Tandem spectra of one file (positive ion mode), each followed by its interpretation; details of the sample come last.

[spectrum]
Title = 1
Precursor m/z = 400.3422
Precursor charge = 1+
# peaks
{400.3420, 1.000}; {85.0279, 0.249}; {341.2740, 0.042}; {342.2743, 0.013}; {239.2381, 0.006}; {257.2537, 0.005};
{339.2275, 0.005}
The ion is C23H46NO4+. Class: Fatty Acyls. tR 459 s.
Peak assignments: 85.0279: C4H5O2+ | 400.3420: C23H46NO4+ precursor

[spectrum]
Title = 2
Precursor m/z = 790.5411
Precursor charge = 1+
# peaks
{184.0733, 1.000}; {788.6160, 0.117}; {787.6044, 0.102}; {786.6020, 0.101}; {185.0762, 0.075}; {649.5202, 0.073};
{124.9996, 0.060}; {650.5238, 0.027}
The ion is C45H77NO8P+. Class: Glycerophospholipids. tR 760 s.
Peak assignments: 124.9996: C2H6O4P+ | 184.0733: C5H15NO4P+

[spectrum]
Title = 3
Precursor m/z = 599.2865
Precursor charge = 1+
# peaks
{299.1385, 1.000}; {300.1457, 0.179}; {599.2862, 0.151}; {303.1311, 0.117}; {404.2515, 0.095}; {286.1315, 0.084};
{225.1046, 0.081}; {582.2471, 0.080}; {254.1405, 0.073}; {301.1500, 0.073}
Ion C34H39N4O6+, likely [M+H]+ of C34H38N4O6; structure open. Class: Tetrapyrroles and derivatives. tR 276 s.
Peak assignments: 299.1385: C17H19N2O3+ | 300.1457: C17H20N2O3+• | 599.2862: C34H39N4O6+ precursor
Ranked candidates for C34H38N4O6 [M+H]+: CC=C1C(=Cc2[nH]c(C=c3[nH]c4c(c3CCC(=O)O)CCCC3=C(CC)C(=O)N=C3C=4)c(CCC(=O)O)c2C)NC(=O)C1C: 8% | C=CC1=C(C)C(=Cc2[nH]c(Cc3[nH]c(C=C4NC(=O)C(C)=C4C=C)c(C)c3CCC(=O)O)c(CCC(=O)OC)c2C)NC1=O: 6% | CC=CC1=C(C)C(C=c2[nH]c(=Cc3[nH]c(C=C4NC(=O)C(C)C4=CC)c(C)c3CCC(=O)O)c(CCC(=O)O)c2C)=NC1=O: 4% | none of these: 82%

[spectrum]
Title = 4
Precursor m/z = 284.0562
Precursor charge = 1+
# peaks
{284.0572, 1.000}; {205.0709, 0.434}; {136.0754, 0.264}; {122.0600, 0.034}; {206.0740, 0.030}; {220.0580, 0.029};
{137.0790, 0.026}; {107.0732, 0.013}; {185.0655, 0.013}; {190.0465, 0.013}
The ion is C10H13F3NO3S+. Class: Pyridines and derivatives. tR 157 s.
Peak assignments: 136.0754: C8H10NO+ | 205.0709: C9H10F3NO+• | 220.0580: C9H9F3NO2+ (CH4OS lost) | 284.0572: C10H13F3NO3S+ precursor

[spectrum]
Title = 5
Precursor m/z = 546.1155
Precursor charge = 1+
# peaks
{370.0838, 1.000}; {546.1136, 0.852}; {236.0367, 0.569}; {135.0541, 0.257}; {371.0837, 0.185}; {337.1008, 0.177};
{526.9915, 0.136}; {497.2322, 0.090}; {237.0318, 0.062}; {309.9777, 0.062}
Ion C22H23F3N3O8S+, likely [M+H]+ of C22H22F3N3O8S; structure open. tR 146 s.
Peak assignments: 135.0541: C7H7N2O+ | 546.1136: C22H23F3N3O8S+ precursor
Ranked candidates for C22H22F3N3O8S [M+H]+: Cc1c(OCC(F)(F)F)ccnc1CSc1nc2ccc(OC3OC(C(=O)O)C(O)C(O)C3O)cc2[nH]1: 45% | Cc1c(OCC(F)(F)F)ccnc1CSc1nc2c(OC3OC(C(=O)O)C(O)C(O)C3O)cccc2[nH]1 (in silico): 4% | Cc1c(OCC(F)(F)F)ccnc1CSc1nc2c(O)cccc2n1C1OC(C(=O)O)C(O)C(O)C1O (in silico): 3% | none of these: 48%

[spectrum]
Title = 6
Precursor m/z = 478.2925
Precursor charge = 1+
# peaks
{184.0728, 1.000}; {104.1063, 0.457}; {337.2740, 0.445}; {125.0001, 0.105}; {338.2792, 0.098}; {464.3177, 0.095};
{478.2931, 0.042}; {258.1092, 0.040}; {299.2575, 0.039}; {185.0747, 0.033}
The ion is C23H45NO7P+. Class: Glycerophospholipids. tR 412 s.
Peak assignments: 104.1063: C5H14NO+ | 125.0001: C2H6O4P+ | 184.0728: C5H15NO4P+ | 337.2740: C21H37O3+ | 478.2931: C23H45NO7P+ precursor

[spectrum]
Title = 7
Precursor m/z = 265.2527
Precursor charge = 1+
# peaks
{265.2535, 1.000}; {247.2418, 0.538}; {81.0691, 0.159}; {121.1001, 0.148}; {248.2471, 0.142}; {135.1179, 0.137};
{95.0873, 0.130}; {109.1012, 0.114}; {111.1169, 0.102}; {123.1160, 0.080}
The ion is C18H33O+. tR 620 s.
Peak assignments: 81.0691: C6H9+ | 109.1012: C8H13+ | 111.1169: C8H15+ | 121.1001: C9H13+ | 123.1160: C9H15+ | 247.2418: C18H31+ (H2O lost) | 265.2535: C18H33O+ precursor

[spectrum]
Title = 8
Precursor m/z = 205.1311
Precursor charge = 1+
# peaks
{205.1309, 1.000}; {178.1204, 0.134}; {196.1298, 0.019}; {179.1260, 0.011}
The ion is C10H18N2NaO+. tR 189 s.
Peak assignments: 178.1204: C9H17NNaO+ (HCN lost) | 205.1309: C10H18N2NaO+ precursor

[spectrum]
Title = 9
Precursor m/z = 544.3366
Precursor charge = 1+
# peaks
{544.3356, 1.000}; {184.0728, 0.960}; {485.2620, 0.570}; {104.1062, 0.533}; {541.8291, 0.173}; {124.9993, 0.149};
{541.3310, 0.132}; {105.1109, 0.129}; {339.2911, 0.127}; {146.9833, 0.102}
The ion is C26H52NNaO7P+. Class: Glycerophospholipids. tR 460 s.
Peak assignments: 104.1062: C5H14NO+ | 146.9833: C4H4O4P+ | 339.2911: C24H37N+• | 485.2620: C23H43NaO7P+ (C3H9N lost) | 544.3356: C26H52NNaO7P+ precursor

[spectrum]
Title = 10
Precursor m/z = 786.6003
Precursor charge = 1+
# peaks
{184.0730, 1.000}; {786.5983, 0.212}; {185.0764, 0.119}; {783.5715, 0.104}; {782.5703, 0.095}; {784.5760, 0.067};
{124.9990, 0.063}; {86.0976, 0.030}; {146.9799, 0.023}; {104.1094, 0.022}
The ion is C44H85NO8P+. Class: Glycerophospholipids. tR 508 s.
Peak assignments: 124.9990: C2H6O4P+ | 184.0730: C5H15NO4P+ | 786.5983: C44H85NO8P+ precursor

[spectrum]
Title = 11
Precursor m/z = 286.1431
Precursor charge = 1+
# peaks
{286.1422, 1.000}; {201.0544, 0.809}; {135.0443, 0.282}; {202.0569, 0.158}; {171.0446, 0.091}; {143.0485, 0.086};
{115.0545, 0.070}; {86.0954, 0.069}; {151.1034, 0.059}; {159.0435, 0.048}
The ion is C17H20NO3+. Class: Benzodioxoles. tR 345 s.
Peak assignments: 86.0954: C5H12N+ | 115.0545: C9H7+ | 135.0443: C8H7O2+ | 143.0485: C10H7O+ | 159.0435: C10H7O2+ | 171.0446: C11H7O2+ | 201.0544: C12H9O3+ (C5H11N lost) | 286.1422: C17H20NO3+ precursor

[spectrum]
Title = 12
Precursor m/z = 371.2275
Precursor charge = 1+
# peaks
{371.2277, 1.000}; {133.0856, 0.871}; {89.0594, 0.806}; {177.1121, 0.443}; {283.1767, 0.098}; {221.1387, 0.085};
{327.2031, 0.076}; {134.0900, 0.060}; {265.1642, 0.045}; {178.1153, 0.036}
Best structure, with high confidence: Octaethylene glycol, OCCOCCOCCOCCOCCOCCOCCOCCO (C16H34O9, [M+H]+). Class: Organooxygen compounds. tR 129 s.
Peak assignments: 89.0594: C4H9O2+ (piece *CCOCCO) | 133.0856: C6H13O3+ (piece *CCOCCOCCO) | 177.1121: C8H17O4+ (piece *CCOCCOCCOCCO) | 221.1387: C10H21O5+ (piece *CCOCCOCCOCCOCCO) | 265.1642: C12H25O6+ (piece *CCOCCOCCOCCOCCOCCO) | 371.2277: C16H35O9+ precursor
Ranked candidates for C16H34O9 [M+H]+: Octaethylene glycol, OCCOCCOCCOCCOCCOCCOCCOCCO: 90% | none of these: 10%

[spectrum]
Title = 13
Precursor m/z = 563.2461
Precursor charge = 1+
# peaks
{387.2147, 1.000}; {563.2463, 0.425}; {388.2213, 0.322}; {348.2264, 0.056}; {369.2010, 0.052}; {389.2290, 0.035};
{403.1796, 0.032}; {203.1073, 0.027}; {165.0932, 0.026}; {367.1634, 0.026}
Ion C27H40NaO11+, likely [M+Na]+ of C27H40O11; structure open. tR 303 s.
Peak assignments: 387.2147: C23H31O5+ | 388.2213: C21H33NaO5+• | 563.2463: C27H40NaO11+ precursor

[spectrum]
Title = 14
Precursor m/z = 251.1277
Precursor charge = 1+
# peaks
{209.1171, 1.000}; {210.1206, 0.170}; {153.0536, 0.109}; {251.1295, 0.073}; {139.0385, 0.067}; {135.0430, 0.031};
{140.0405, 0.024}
The ion is C14H19O4+. tR 342 s.
Peak assignments: 139.0385: C7H7O3+ | 153.0536: C8H9O3+ (C6H10O lost) | 209.1171: C12H17O3+ (C2H2O lost) | 251.1295: C14H19O4+ precursor
Ranked candidates: CCCCCc1oc(CCC(=O)O)c(C(=O)O)c1C as [M+H-H2O]+: 12% | (7-methoxy-2,2-dimethyl-3,4-dihydrochromen-6-yl) acetate, COc1cc2c(cc1OC(C)=O)CCC(C)(C)O2 as [M+H]+: 10% | none of these: 78%

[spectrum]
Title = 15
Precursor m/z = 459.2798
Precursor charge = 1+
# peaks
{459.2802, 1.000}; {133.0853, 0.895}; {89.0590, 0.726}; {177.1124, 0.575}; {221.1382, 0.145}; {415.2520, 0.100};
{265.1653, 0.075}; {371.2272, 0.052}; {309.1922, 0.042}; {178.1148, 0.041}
decaethylene glycol, C20H42O11, [M+H]+, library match (level 2). SMILES OCCOCCOCCOCCOCCOCCOCCOCCOCCOCCO. (Organic oxygen compounds / Organooxygen compounds). tR 143 s.
Peak assignments: 89.0590: C4H9O2+ (piece *CCOCCO) | 133.0853: C6H13O3+ (piece *CCOCCOCCO) | 177.1124: C8H17O4+ (piece *CCOCCOCCOCCO) | 221.1382: C10H21O5+ (piece *CCOCCOCCOCCOCCO) | 371.2272: C16H35O9+ (piece *OCCOCCOCCOCCOCCOCCOCCOCCO) | 415.2520: C18H39O10+ (C2H4O lost) | 459.2802: C20H43O11+ precursor

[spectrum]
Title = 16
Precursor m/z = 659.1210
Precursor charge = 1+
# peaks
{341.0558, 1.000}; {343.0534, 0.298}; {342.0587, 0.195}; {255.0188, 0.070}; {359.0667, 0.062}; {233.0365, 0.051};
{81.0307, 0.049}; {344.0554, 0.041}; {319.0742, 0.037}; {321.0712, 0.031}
The ion is C34H30Cl2NaO8+. Class: Benzene and substituted derivatives. tR 370 s.
Peak assignments: 81.0307: C3H6NaO+ | 255.0188: C9H13Cl2O4+

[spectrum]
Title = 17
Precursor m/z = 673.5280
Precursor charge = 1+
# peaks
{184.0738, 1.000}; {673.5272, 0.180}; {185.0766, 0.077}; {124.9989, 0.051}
sphingomyelin; SM 32:2;O2; C37H73N2O6P; [M+H]+. tR 615 s.
Peak assignments: 124.9989: C2H6O4P+ | 184.0738: C5H15NO4P+ | 673.5272: C37H74N2O6P+ precursor

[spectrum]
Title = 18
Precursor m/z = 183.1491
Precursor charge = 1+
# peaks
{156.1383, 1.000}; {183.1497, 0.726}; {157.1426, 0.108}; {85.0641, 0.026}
Ion C10H19N2O+, likely [M+H]+ of C10H18N2O; structure open. tR 190 s.
Peak assignments: 156.1383: C9H18NO+ (HCN lost) | 183.1497: C10H19N2O+ precursor

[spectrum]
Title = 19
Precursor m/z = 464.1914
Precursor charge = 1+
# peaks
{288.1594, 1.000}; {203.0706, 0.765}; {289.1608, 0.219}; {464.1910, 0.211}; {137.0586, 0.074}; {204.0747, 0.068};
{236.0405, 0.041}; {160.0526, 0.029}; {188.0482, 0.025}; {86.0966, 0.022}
Ion C23H30NO9+, likely [M+H]+ of C23H29NO9; structure open. Class: Organooxygen compounds. tR 216 s.
Peak assignments: 137.0586: C8H9O2+ | 203.0706: C12H11O3+ | 236.0405: C7H10NO8+ | 288.1594: C17H22NO3+ | 464.1910: C23H30NO9+ precursor
Ranked candidates for C23H29NO9 [M+H]+: COc1cc(C=CC=CC(=O)N2CCCCC2)ccc1OC1OC(C(=O)O)C(O)C(O)C1O (in silico): 21% | COc1ccc(C=CC=CC(=O)N2CCCCC2)cc1OC1OC(C(=O)O)C(O)C(O)C1O (in silico): 3% | none of these: 76%

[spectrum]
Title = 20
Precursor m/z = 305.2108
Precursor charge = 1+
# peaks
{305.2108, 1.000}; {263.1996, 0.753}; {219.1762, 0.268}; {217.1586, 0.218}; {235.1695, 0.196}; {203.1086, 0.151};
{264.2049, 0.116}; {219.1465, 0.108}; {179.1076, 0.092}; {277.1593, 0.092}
The ion is C19H29O3+. tR 448 s.
Peak assignments: 217.1586: C15H21O+ (C4H8O2 lost) | 235.1695: C15H23O2+ (C4H6O lost) | 263.1996: C17H27O2+ (C2H2O lost) | 305.2108: C19H29O3+ precursor

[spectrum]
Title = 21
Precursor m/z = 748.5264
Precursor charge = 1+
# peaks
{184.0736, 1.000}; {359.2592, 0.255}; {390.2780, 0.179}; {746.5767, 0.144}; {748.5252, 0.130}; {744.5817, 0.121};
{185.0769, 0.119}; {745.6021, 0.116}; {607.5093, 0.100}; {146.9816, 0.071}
The ion is C43H75NO7P+. Class: Glycerophospholipids. tR 760 s.
Peak assignments: 184.0736: C5H15NO4P+ | 359.2592: C26H33N+• | 390.2780: C27H36NO+ | 748.5252: C43H75NO7P+ precursor

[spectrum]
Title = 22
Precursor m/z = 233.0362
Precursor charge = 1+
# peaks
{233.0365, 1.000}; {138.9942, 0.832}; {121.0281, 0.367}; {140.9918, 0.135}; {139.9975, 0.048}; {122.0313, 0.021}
Ion C13H10ClO2+, likely [M+H]+ of C13H9ClO2; structure open. Class: Benzene and substituted derivatives. tR 372 s.
Peak assignments: 121.0281: C7H5O2+ | 138.9942: C7H4ClO+ (C6H6O lost) | 233.0365: C13H10ClO2+ precursor

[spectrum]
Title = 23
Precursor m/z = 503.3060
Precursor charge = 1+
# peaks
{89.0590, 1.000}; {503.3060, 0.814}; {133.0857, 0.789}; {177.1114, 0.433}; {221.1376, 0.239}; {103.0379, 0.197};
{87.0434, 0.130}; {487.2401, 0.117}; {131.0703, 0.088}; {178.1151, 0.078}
Formula C22H46O12, ion [M+H]+. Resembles undecaethylene glycol (OCCOCCOCCOCCOCCOCCOCCOCCOCCOCCOCCO) but not peak for peak; possibly an isomer. Compound class: Organic oxygen compounds > Organooxygen compounds. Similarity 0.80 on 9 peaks. tR 149 s.
Peak assignments: 87.0434: C4H7O2+ | 89.0590: C4H9O2+ | 131.0703: C6H11O3+ | 133.0857: C6H13O3+ | 177.1114: C8H17O4+ | 221.1376: C10H21O5+ | 503.3060: C22H47O12+ precursor

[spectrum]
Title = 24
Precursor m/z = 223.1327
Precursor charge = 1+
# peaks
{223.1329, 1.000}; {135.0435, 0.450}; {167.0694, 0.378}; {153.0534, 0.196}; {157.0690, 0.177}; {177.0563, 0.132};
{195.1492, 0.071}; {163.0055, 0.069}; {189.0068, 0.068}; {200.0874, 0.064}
The ion is C13H19O3+. tR 410 s.
Peak assignments: 135.0435: C8H7O2+ (C5H12O lost) | 153.0534: C8H9O3+ (C5H10 lost) | 167.0694: C9H11O3+ (C4H8 lost) | 223.1329: C13H19O3+ precursor

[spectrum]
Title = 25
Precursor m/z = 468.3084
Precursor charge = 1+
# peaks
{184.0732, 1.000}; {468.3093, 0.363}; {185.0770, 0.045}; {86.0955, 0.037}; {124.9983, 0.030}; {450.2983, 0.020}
The ion is C22H47NO7P+. Class: Glycerophospholipids. tR 377 s.
Peak assignments: 184.0732: C5H15NO4P+ | 468.3093: C22H47NO7P+ precursor

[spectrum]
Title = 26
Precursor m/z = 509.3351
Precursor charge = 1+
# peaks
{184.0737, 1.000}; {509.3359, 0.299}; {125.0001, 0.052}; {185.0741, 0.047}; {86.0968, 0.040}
The ion is C24H50N2O7P+. tR 401 s.
Peak assignments: 125.0001: C2H6O4P+ | 184.0737: C5H15NO4P+ | 509.3359: C24H50N2O7P+ precursor
Ranked candidates for C24H49N2O7P [M+H]+: CCCCCCCCCCCCCCCC(=O)NC(COP(=O)([O-])OCC[N+](C)(C)C)C(=O)O: 14% | none of these: 86%

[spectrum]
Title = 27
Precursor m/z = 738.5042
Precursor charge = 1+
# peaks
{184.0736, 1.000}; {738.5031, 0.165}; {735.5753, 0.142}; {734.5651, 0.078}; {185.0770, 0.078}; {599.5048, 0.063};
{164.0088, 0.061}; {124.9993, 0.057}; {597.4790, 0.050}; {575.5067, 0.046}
The ion is C41H73NO8P+. Class: Glycerophospholipids. tR 796 s.
Peak assignments: 124.9993: C2H6O4P+ | 184.0736: C5H15NO4P+ | 738.5031: C41H73NO8P+ precursor

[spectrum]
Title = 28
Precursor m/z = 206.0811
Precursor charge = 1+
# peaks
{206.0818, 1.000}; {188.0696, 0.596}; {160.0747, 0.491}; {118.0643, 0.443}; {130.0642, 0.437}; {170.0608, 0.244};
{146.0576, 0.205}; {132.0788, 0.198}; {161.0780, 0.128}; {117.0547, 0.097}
[M+H]+ of Indolelactic acid (C11H11NO3); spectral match. O=C(O)C(O)Cc1c[nH]c2ccccc12. (Indoles and derivatives). tR 151 s.
Peak assignments: 118.0643: C8H8N+ (piece *c1c[nH]c2ccccc12) | 130.0642: C9H8N+ indolylmethyl (quinolinium) | 160.0747: C10H10NO+ (CH2O2 lost) | 188.0696: C11H10NO2+ (H2O lost) | 206.0818: C11H12NO3+ precursor

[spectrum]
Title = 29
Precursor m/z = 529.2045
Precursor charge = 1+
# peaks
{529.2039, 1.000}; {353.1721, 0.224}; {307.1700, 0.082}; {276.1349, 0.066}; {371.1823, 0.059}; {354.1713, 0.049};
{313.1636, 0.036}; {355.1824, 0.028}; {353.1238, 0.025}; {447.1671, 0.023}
The ion is C26H34NaO10+. tR 318 s.
Peak assignments: 276.1349: C16H20O4+• | 313.1636: C16H25O6+ | 353.1721: C20H26NaO4+ | 371.1823: C20H28NaO5+ | 529.2039: C26H34NaO10+ precursor

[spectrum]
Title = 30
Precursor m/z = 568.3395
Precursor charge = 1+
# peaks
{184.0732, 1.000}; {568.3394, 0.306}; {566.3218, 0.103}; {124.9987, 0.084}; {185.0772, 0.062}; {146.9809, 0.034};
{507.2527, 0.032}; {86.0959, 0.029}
The ion is C30H51NO7P+. Class: Glycerophospholipids. tR 417 s.
Peak assignments: 124.9987: C2H6O4P+ | 184.0732: C5H15NO4P+ | 568.3394: C30H51NO7P+ precursor

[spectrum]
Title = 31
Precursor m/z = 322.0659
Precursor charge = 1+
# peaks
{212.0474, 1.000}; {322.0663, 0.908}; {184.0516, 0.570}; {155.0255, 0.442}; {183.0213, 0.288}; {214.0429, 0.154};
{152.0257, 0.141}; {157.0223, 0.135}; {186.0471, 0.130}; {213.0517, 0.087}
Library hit: Clopidogrel; C16H16ClNO2S; [M+H]+; COC(=O)C(c1ccccc1Cl)N1CCc2sccc2C1. Belongs to Organic acids and derivatives / Carboxylic acids and derivatives. tR 321 s.
Peak assignments: 152.0257: C8H7ClN+ | 155.0255: C8H8ClO+ | 184.0516: C9H11ClNO+ | 212.0474: C10H11ClNO2+ | 322.0663: C16H17ClNO2S+ precursor

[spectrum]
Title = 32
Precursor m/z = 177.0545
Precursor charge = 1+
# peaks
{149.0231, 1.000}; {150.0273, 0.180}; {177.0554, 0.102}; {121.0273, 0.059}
[M+H-H2O]+ of C10H10O4: Monoethyl phthalate, CCOC(=O)c1ccccc1C(=O)O, or an isomer much like it. tR 314 s.
Peak assignments: 121.0273: C7H5O2+ (C3H4O lost) | 149.0231: C8H5O3+ (C2H4 lost) | 177.0554: C10H9O3+ precursor
Ranked candidates for C10H10O4 [M+H-H2O]+: Monoethyl phthalate, CCOC(=O)c1ccccc1C(=O)O: 45% | none of these: 55%

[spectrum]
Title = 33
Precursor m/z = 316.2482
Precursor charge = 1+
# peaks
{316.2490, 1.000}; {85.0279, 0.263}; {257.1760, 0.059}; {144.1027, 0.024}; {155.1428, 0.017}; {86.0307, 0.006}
The ion is C17H34NO4+. Class: Fatty Acyls. tR 294 s.
Peak assignments: 85.0279: C4H5O2+ | 155.1428: C10H19O+ | 316.2490: C17H34NO4+ precursor

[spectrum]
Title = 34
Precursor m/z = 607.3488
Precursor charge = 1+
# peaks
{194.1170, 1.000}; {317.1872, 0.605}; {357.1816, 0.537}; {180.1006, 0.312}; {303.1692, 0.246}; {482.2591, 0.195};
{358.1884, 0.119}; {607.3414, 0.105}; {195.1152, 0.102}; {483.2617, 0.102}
Ion C34H47N4O6+, likely [M+H]+ of C34H46N4O6; structure open. Class: Tetrapyrroles and derivatives. tR 363 s.
Peak assignments: 180.1006: C10H14NO2+ | 194.1170: C11H16NO2+ | 303.1692: C17H23N2O3+ | 317.1872: C21H23N3+• | 357.1816: C23H23N3O+• | 358.1884: C20H26N2O4+• | 483.2617: C31H35N2O3+ | 607.3414: C34H47N4O6+ precursor

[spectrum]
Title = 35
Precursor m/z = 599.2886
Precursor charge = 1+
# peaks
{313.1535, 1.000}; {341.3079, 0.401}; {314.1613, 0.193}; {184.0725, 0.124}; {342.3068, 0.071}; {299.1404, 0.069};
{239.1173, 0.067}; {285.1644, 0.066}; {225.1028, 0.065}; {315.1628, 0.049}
Ion C34H39N4O6+, likely [M+H]+ of C34H38N4O6; structure open. Class: Tetrapyrroles and derivatives. tR 478 s.
Peak assignments: 184.0725: C9H12O4+• | 239.1173: C15H15N2O+ | 313.1535: C18H21N2O3+ | 314.1613: C18H22N2O3+•
Ranked candidates for C34H38N4O6 [M+H]+: C=CC1=C(C)C(=Cc2[nH]c(Cc3[nH]c(C=C4NC(=O)C(C)=C4C=C)c(C)c3CCC(=O)O)c(CCC(=O)OC)c2C)NC1=O: 17% | C=CC1=C(C)C(=O)NC1=Cc1[nH]c(C(C)c2[nH]c(C=C3NC(=O)C(C)=C3C=C)c(C)c2CCC(=O)O)c(CCC(=O)O)c1C: 10% | C=CC1=C(C)C(=Cc2[nH]c(Cc3[nH]c(C=C4NC(=O)C(C)=C4C=C)c(C)c3CCC(=O)OC)c(CCC(=O)O)c2C)NC1=O: 8% | C=CC1=C(C)C(=O)NC1=Cc1[nH]c(Cc2[nH]c(C=C3NC(=O)C(C)=C3C=C)c(C)c2CCC(=O)OC)c(CCC(=O)O)c1C: 5% | none of these: 60%

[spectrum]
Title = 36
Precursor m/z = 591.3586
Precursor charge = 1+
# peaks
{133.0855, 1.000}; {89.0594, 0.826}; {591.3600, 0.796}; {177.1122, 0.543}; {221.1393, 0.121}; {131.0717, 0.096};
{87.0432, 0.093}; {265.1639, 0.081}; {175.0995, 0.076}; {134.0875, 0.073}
Ion C26H55O14+, likely [M+H]+ of C26H54O14; structure open. Class: Organooxygen compounds. tR 167 s.
Peak assignments: 87.0432: C4H7O2+ | 89.0594: C4H9O2+ | 133.0855: C6H13O3+ | 177.1122: C8H17O4+ | 265.1639: C12H25O6+
Ranked candidates for C26H54O14 [M+H]+: HO-PEG13-OH, OCCOCCOCCOCCOCCOCCOCCOCCOCCOCCOCCOCCOCCO: 30% | none of these: 70%

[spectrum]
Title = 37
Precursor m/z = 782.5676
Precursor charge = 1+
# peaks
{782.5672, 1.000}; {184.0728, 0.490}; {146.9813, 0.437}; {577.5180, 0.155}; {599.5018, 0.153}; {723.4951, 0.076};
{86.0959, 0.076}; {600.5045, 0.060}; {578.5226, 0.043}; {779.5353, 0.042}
The ion is C42H82NNaO8P+. Class: Glycerophospholipids. tR 873 s.
Peak assignments: 86.0959: C5H12N+ | 146.9813: C2H5NaO4P+ | 577.5180: C37H69O4+ | 599.5018: C39H67O4+ | 782.5672: C42H82NNaO8P+ precursor

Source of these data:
Organism or sample type: Homo sapiens
MS platform: maXis 4G
Study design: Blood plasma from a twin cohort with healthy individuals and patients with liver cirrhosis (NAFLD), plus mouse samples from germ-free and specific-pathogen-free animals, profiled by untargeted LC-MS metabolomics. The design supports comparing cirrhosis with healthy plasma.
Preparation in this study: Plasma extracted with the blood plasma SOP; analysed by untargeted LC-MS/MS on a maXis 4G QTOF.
Material: blood plasma
Clinical group: liver cirrhosis
Dataset: Nobel twin study blood plasma
Repository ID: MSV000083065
